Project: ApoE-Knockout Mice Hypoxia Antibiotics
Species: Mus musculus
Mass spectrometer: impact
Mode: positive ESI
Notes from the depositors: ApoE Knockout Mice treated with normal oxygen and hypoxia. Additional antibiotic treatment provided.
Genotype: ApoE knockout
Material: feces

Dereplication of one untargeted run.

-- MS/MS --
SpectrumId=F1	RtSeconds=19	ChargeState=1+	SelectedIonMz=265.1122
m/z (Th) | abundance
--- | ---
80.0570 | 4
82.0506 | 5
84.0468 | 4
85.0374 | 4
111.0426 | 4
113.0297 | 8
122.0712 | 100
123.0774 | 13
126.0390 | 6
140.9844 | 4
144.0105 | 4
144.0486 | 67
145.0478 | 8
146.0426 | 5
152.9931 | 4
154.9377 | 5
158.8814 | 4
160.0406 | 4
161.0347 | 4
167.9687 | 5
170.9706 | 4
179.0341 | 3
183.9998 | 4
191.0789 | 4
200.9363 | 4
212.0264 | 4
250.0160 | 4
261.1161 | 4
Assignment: Ion formula C12H17N4OS+; adduct and structure open.
Peaks:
- 122.0712: C6H8N3+
- 144.0486: C6H10NOS+

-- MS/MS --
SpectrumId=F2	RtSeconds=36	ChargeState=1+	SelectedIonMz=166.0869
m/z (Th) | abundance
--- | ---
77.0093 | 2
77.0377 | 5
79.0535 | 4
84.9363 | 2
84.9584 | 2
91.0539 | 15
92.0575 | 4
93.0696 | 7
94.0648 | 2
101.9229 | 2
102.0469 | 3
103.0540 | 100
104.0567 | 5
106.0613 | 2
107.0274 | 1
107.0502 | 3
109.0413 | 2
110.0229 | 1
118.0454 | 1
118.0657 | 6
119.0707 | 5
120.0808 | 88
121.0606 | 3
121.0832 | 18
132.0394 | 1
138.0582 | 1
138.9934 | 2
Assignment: Level 2: Phenylalanine | C9H11NO2 | [M+H]+ | NC(Cc1ccccc1)C(=O)O.
Peaks:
- 79.0535: C6H7+ (*c1ccccc1)
- 91.0539: C7H7+ benzyl/tropylium
- 93.0696: C7H9+ (*Cc1ccccc1)
- 103.0540: C8H7+
- 120.0808: C8H10N+ phenylalanine immonium

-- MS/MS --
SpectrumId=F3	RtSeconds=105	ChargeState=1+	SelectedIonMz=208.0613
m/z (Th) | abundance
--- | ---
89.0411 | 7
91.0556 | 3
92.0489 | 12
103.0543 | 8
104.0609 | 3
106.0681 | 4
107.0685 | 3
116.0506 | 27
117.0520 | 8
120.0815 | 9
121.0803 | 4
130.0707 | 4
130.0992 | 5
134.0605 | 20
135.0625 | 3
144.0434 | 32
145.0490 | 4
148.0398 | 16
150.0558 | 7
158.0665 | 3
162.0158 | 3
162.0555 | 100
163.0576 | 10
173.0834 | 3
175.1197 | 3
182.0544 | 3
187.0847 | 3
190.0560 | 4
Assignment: C10H10NO4+; most likely C10H9NO4 as [M+H]+. No structure assigned. Class: Indoles and derivatives.
Peaks:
- 92.0489: C6H6N+
- 103.0543: C8H7+
- 116.0506: C8H6N+
- 120.0815: C8H10N+
- 134.0605: C8H8NO+
- 148.0398: C8H6NO2+
- 150.0558: C8H8NO2+
- 162.0555: C9H8NO2+
Candidates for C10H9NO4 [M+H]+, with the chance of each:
- 2-(7-hydroxy-2-oxo-1,3-dihydroindol-3-yl)acetic acid, O=C(O)CC1C(=O)Nc2c(O)cccc21: 14%
- 2-(6-hydroxy-2-oxo-1,3-dihydroindol-3-yl)acetic acid, O=C(O)CC1C(=O)Nc2cc(O)ccc21: 5%
- 2-(5-hydroxy-2-oxo-1,3-dihydroindol-3-yl)acetic acid, O=C(O)CC1C(=O)Nc2ccc(O)cc21 (in silico): 3%
- other: 78%

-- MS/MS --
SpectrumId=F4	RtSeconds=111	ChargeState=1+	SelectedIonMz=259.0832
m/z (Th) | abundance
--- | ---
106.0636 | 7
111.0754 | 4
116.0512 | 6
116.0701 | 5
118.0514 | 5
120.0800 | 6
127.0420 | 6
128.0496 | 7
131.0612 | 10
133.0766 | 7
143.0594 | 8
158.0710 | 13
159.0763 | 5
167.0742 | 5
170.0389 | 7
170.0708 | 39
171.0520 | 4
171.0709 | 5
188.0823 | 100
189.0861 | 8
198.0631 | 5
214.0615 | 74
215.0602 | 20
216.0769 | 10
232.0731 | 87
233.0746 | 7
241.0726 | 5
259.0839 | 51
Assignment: C12H11N4O3+; most likely C12H10N4O3 as [M+H]+. No structure assigned. Class: Pteridines and derivatives.
Peaks:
- 128.0496: C9H6N+
- 131.0612: C8H7N2+
- 133.0766: C8H9N2+
- 158.0710: C9H8N3+
- 170.0708: C10H8N3+
- 171.0520: C5H7N4O3+
- 188.0823: C10H10N3O+
- 214.0615: C11H8N3O2+
- 216.0769: C11H10N3O2+
- 232.0731: C11H10N3O3+
- 241.0726: C12H9N4O2+
- 259.0839: precursor
Candidates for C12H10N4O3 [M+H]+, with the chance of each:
- 11-hydroxylumichrome, Cc1cc2nc3[nH]c(=O)[nH]c(=O)c3nc2cc1CO: 30%
- 8-(hydroxymethyl)-7-methyl-1H-benzo[g]pteridine-2,4-dione, Cc1cc2nc3c(=O)[nH]c(=O)nc-3[nH]c2cc1CO (in silico): 6%
- other: 64%

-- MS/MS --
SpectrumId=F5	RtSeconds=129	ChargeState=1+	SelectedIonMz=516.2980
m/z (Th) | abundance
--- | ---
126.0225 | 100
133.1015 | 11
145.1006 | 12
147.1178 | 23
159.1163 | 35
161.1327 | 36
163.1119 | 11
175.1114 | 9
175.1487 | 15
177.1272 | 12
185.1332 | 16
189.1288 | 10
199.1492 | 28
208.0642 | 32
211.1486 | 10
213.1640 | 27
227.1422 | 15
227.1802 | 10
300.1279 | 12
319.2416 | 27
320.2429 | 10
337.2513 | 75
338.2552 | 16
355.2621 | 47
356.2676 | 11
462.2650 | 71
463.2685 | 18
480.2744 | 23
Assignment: C26H46NO7S+; most likely C26H45NO7S as [M+H]+. No structure assigned. Class: Steroids and steroid derivatives.
Peaks:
- 126.0225: C2H8NO3S+
- 133.1015: C10H13+
- 145.1006: C11H13+
- 147.1178: C11H15+
- 159.1163: C12H15+
- 161.1327: C12H17+
- 163.1119: C11H15O+
- 175.1114: C12H15O+
- 175.1487: C13H19+
- 177.1272: C12H17O+
- 185.1332: C14H17+
- 189.1288: C13H17O+
- 199.1492: C15H19+
- 208.0642: C7H14NO4S+
- 211.1486: C16H19+
- 213.1640: C16H21+
- 227.1422: C16H19O+
- 227.1802: C17H23+
- 300.1279: C14H22NO4S+
- 319.2416: C24H31+
- 337.2513: C24H33O+
- 355.2621: C24H35O2+
Candidates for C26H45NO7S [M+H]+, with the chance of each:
- taurohyocholic acid, CC(CCC(=O)NCCS(=O)(=O)O)C1CCC2C3C(O)C(O)C4CC(O)CCC4(C)C3CCC12C: 30%
- CC(CCC(=O)NCCS(=O)(=O)O)C1CCC2C3(O)CCC4CC(O)CCC4(C)C3CC(O)C12C: 5%
- CC(CCC(=O)NCCS(=O)(=O)O)C1CCC2C3CC(O)C4CC(O)CCC4(C)C3CC(O)C12C: 3%
- other: 62%

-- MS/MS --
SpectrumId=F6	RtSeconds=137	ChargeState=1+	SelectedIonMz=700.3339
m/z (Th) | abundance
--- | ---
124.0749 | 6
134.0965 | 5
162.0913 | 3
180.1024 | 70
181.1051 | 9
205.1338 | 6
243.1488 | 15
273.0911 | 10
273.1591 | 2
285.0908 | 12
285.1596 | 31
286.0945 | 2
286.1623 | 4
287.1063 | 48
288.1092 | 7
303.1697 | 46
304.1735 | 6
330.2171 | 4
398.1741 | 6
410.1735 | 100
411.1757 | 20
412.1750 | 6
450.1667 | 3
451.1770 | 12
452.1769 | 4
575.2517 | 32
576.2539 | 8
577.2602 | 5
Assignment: C35H50N5O8S+; most likely C35H49N5O8S as [M+H]+. No structure assigned.
Peaks:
- 134.0965: C9H12N+
- 180.1024: C10H14NO2+
- 205.1338: C12H17N2O+
- 243.1488: C15H19N2O+
- 303.1697: C17H23N2O3+
- 575.2517: C28H39N4O7S+
Candidates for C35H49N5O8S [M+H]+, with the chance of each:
- CCC1=C(C)C(Cc2[nH]c(Cc3[nH]c(CC4NC(=O)C(C)=C4CC)c(C)c3CCC(=O)O)c(CCC(=O)NCCS(=O)(=O)O)c2C)NC1=O (in silico): 6%
- CCC1=C(C)C(Cc2[nH]c(Cc3[nH]c(CC4NC(=O)C(C)=C4CC)c(C)c3CCC(=O)NCCS(=O)(=O)O)c(CCC(=O)O)c2C)NC1=O (in silico): 5%
- other: 89%

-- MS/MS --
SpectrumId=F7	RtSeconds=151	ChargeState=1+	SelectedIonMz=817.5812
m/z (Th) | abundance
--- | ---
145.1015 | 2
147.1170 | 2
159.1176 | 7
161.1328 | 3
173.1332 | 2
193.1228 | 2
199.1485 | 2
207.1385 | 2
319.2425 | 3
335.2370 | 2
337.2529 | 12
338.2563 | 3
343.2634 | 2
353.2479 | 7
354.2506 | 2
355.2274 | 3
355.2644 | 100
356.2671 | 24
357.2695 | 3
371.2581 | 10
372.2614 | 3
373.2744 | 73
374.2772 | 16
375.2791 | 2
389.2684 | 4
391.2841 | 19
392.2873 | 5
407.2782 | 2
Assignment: Ion formula C48H81O10+; adduct and structure open. Class: Steroids and steroid derivatives.
Peaks:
- 159.1176: C12H15+
- 337.2529: C24H33O+
- 353.2479: C24H33O2+
- 355.2644: C24H35O2+
- 371.2581: C24H35O3+
- 373.2744: C24H37O3+
- 389.2684: C24H37O4+
- 391.2841: C24H39O4+

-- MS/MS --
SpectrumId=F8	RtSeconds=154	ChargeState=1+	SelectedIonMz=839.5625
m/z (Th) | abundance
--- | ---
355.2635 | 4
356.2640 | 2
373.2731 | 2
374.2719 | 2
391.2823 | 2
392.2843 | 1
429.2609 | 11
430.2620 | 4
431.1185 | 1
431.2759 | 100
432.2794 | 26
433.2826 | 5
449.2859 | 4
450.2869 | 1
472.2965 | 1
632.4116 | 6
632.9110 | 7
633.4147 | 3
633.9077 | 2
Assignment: Ion formula C48H80NaO10+; adduct and structure open.

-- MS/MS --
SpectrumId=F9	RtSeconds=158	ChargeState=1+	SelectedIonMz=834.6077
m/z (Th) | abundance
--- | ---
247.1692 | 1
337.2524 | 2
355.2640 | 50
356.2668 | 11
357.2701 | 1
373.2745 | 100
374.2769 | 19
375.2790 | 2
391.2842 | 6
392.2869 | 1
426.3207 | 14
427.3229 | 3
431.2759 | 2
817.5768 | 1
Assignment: Ion formula C48H84NO10+; adduct and structure open.
Peaks:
- 355.2640: C24H35O2+
- 373.2745: C24H37O3+
- 391.2842: C24H39O4+
- 426.3207: C24H44NO5+

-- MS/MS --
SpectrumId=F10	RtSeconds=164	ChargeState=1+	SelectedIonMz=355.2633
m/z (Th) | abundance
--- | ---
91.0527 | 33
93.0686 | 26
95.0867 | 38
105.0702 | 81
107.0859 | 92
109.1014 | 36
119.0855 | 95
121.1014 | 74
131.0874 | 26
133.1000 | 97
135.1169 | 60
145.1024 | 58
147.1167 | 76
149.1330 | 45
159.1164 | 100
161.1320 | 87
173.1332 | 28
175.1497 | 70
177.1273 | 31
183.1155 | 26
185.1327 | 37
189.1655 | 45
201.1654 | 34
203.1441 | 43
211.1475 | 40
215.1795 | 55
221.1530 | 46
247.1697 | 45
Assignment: Ion formula C24H35O2+; adduct and structure open. Possibly formed in the source.
Peaks:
- 95.0867: C7H11+
- 105.0702: C8H9+
- 107.0859: C8H11+
- 109.1014: C8H13+
- 119.0855: C9H11+
- 121.1014: C9H13+
- 135.1169: C10H15+
- 145.1024: C11H13+
- 147.1167: C11H15+
- 149.1330: C11H17+
- 159.1164: C12H15+
- 161.1320: C12H17+
- 173.1332: C13H17+
- 175.1497: C13H19+
- 177.1273: C12H17O+
- 185.1327: C14H17+
- 201.1654: C15H21+
- 203.1441: C14H19O+
- 211.1475: C16H19+
- 215.1795: C16H23+
- 221.1530: C14H21O2+
- 247.1697: C16H23O2+

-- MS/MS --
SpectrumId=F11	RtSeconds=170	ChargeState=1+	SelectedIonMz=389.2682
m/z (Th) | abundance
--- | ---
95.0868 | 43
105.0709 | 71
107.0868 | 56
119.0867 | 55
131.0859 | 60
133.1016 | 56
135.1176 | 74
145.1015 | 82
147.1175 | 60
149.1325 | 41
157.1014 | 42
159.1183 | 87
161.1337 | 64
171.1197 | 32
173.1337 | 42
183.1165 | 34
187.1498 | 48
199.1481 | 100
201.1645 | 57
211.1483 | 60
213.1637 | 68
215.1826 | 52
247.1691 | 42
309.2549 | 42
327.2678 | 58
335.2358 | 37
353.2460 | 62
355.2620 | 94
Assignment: Ion formula C24H37O4+; adduct and structure open.
Peaks:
- 105.0709: C8H9+
- 119.0867: C9H11+
- 131.0859: C10H11+
- 133.1016: C10H13+
- 135.1176: C10H15+
- 145.1015: C11H13+
- 147.1175: C11H15+
- 149.1325: C11H17+
- 157.1014: C12H13+
- 161.1337: C12H17+
- 173.1337: C13H17+
- 183.1165: C14H15+
- 199.1481: C15H19+
- 201.1645: C15H21+
- 211.1483: C16H19+
- 213.1637: C16H21+
- 247.1691: C16H23O2+
- 327.2678: C23H35O+
- 335.2358: C24H31O+
- 353.2460: C24H33O2+

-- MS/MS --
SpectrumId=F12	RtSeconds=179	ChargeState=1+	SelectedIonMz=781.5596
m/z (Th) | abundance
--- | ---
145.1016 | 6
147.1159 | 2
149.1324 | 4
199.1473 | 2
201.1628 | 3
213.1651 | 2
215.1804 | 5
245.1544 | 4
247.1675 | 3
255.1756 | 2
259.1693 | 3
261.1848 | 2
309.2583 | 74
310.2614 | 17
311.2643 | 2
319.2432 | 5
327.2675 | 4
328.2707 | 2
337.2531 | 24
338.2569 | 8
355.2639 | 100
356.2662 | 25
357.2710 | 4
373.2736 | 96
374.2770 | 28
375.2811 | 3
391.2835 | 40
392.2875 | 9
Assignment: Ion formula C48H77O8+; adduct and structure open. Class: Steroids and steroid derivatives.
Peaks:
- 145.1016: C11H13+
- 149.1324: C11H17+
- 215.1804: C16H23+
- 245.1544: C16H21O2+
- 309.2583: C23H33+
- 319.2432: C24H31+
- 337.2531: C24H33O+
- 355.2639: C24H35O2+
- 373.2736: C24H37O3+
- 391.2835: C24H39O4+
